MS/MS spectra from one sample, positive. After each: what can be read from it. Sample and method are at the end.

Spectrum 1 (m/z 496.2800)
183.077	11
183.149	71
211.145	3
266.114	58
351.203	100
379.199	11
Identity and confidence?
Ion C23H38N5O7+, likely [M+H]+ of C23H37N5O7; structure open. Confidence 0.97. tR 271 s.
Candidates for C23H37N5O7 [M+H]+, with the chance of each: 0.15 CCC(C)C(NC(=O)C1CCCN1C(=O)CNC(=O)C1CCC(=O)N1)C(=O)NC(C(=O)O)C(C)C (in silico); 0.04 CC(C)CC(NC(=O)C1CCCN1C(=O)CNC(=O)C1CCC(=O)N1)C(=O)NC(C(=O)O)C(C)C (in silico); 0.81 none of these

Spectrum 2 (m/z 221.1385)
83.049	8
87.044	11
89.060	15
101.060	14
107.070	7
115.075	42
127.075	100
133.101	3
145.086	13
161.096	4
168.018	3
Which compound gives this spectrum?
Ion C10H21O5+, likely [M+H]+ of C10H20O5; structure open. Confidence 0.99. tR 273 s.

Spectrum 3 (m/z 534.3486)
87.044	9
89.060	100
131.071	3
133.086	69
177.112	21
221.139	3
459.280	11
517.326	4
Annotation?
Ion C23H52NO12+, likely [M+NH4]+ of C23H48O12; structure open. Likely class: Organooxygen compounds. Confidence 0.99. tR 276 s.
Candidates for C23H48O12 [M+NH4]+, with the chance of each: 0.30 CC(O)COCCOCCOCCOCCOCCOCCOCCOCCOCCOCCO; 0.28 COCCOCCOCCOCCOCCOCCOCCOCCOCCOCCOCCO; 0.12 OCCCOCCOCCOCCOCCOCCOCCOCCOCCOCCOCCO; 0.03 CC(CO)OCCOCCOCCOCCOCCOCCOCCOCCOCCOCCO (in silico); 0.27 none of these

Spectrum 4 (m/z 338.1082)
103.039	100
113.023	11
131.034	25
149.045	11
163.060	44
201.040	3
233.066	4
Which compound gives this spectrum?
Tentative composition C12H20NO10+. Confidence 0.68. tR 277 s.

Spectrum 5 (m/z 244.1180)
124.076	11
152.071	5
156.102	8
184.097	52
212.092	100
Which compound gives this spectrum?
Ion C11H18NO5+, likely [M+H]+ of C11H17NO5; structure open. Confidence 0.97. tR 285 s.

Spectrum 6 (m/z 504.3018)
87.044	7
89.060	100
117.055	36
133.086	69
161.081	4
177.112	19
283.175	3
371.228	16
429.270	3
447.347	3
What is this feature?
Ion C21H46NO12+, likely [M+NH4]+ of C21H42O12; structure open. Likely class: Carboxylic acids and derivatives. Confidence 0.96. tR 287 s.
Candidates for C21H42O12 [M+NH4]+, with the chance of each: 0.14 O=C(O)CCOCCOCCOCCOCCOCCOCCOCCOCCOCCO; 0.07 COC(=O)COCCOCCOCCOCCOCCOCCOCCOCCOCCO; 0.79 none of these

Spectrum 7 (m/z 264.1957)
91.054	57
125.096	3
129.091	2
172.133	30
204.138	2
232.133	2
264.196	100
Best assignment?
Ion C16H26NO2+, likely [M]+ of C16H26NO2; structure open. Confidence 0.92. tR 287 s.
Candidates, with the chance of each: 0.21 COC(=O)CCCCC[N+](C)(C)Cc1ccccc1 as [M]+ (in silico); 0.09 methyl 6-[benzyl(ethyl)amino]hexanoate, CCN(CCCCCC(=O)OC)Cc1ccccc1 as [M+H]+; 0.70 none of these

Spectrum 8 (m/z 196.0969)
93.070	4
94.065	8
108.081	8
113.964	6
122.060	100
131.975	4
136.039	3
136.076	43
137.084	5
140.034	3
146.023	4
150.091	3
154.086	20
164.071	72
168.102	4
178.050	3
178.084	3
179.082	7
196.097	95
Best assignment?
Composition C10H14NO3+; not identified further. Confidence 1.00. tR 288 s.

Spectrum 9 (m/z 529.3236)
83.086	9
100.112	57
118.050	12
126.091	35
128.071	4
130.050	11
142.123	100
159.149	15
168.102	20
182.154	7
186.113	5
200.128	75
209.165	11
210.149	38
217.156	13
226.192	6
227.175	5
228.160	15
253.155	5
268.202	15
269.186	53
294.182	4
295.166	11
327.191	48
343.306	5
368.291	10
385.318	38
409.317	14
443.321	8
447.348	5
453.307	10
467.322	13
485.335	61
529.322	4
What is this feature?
Ion C25H45N4O8+, likely [M+H]+ of C25H44N4O8; structure open. Confidence 0.99. tR 292 s.

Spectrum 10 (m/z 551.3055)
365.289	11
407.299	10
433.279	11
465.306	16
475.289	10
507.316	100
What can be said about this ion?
Ion C25H44N4NaO8+, likely [M+Na]+ of C25H44N4O8; structure open. Another ion of the same compound would help confirm this. Confidence 0.92. tR 293 s.

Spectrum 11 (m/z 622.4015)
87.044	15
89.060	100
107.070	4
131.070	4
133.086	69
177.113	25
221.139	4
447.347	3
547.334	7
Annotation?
Ion C27H60NO14+, likely [M+NH4]+ of C27H56O14; structure open. Likely class: Organooxygen compounds. Confidence 0.95. tR 294 s.
Candidates for C27H56O14 [M+NH4]+, with the chance of each: 0.30 COCCOCCOCCOCCOCCOCCOCCOCCOCCOCCOCCOCCOCCO; 0.04 CC(O)COCCOCCOCCOCCOCCOCCOCCOCCOCCOCCOCCOCCO (in silico); 0.66 none of these

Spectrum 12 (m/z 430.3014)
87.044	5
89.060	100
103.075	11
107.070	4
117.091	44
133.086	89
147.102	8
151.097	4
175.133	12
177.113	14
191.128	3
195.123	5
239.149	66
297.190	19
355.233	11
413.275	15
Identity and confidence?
Ion C19H44NO9+, likely [M+NH4]+ of C19H40O9; structure open. Confidence 0.94. tR 296 s.

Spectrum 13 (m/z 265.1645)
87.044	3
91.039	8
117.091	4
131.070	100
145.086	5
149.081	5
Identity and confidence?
Ion C12H25O6+, likely [M+H]+ of C12H24O6; structure open. Confidence 0.94. tR 302 s.

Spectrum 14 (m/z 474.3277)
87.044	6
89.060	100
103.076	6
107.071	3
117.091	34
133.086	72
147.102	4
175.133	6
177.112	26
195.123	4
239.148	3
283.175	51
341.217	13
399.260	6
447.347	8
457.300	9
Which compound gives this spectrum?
Ion C21H48NO10+, likely [M+NH4]+ of C21H44O10; structure open. Likely class: Organooxygen compounds. Confidence 0.99. tR 307 s.
Candidates for C21H44O10 [M+NH4]+, with the chance of each: 0.15 CC(CO)OCC(C)OCC(C)OCCOCCOCCOCCOCCOCCO (in silico); 0.04 CC(O)COC(C)COC(C)COCCOCCOCCOCCOCCOCCO (in silico); 0.81 none of these

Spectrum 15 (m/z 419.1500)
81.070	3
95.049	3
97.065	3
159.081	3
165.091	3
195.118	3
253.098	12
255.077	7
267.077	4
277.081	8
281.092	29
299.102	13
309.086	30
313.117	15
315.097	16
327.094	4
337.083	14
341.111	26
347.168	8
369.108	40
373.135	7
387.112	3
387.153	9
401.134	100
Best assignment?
No annotation. tR 310 s.

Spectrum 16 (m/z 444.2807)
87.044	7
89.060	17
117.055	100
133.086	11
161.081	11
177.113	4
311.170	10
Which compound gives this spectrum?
Ion C19H42NO10+, likely [M+NH4]+ of C19H38O10; structure open. Confidence 0.93. tR 315 s.
Candidates for C19H38O10 [M+NH4]+, with the chance of each: 0.30 CCOC(=O)CCOCCOCCOCCOCCOCCOCCOCCO; 0.22 CCOCCOCCOCCOCCOCCOCCOCCOCC(=O)OC; 0.48 none of these

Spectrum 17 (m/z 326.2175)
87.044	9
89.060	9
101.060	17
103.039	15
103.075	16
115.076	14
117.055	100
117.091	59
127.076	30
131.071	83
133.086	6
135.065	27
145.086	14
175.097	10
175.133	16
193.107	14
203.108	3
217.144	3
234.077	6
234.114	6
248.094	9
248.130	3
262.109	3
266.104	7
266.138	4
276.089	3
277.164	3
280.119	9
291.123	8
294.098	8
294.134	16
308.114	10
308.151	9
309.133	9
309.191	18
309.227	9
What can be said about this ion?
Ion C14H32NO7+, likely [M+NH4]+ of C14H28O7; structure open. Confidence 0.92. tR 318 s.

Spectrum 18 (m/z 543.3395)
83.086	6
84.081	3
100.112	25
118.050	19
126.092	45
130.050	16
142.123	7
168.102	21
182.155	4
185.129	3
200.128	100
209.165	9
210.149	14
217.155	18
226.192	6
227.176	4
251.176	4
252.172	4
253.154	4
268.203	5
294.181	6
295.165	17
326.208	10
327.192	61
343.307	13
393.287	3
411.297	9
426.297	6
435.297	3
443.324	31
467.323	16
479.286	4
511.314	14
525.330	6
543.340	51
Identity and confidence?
Ion C26H47N4O8+, likely [M+H]+ of C26H46N4O8; structure open. Confidence 0.99. tR 318 s.
Candidates for C26H46N4O8 [M+H]+, with the chance of each: 0.16 COC(=O)CC(=O)NCCCCCCNC(=O)CCCCC(=O)NCCCCCCNC(=O)CC(=O)OC (in silico); 0.84 none of these

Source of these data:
Organism or sample type: Pseudo-nitzschia delicatissima
Acquired on: Q-Exactive
Preparation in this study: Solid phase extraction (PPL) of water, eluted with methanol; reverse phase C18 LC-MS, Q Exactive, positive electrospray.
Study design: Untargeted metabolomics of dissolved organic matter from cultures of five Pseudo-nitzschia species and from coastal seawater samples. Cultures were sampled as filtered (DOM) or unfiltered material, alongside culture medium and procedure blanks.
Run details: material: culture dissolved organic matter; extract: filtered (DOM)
Project: Pseudonitzschia Metabolomes
MassIVE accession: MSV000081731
